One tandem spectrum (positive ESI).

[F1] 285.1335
(267.1223 100) [C14H19O5+], (239.1272 95) [C13H19O4+], (207.1026 89), (179.1059 77) [C11H15O2+], (165.0913 46) [C10H13O2+], (79.0217 32).
Assignment: Composition C14H21O6+; not identified further.
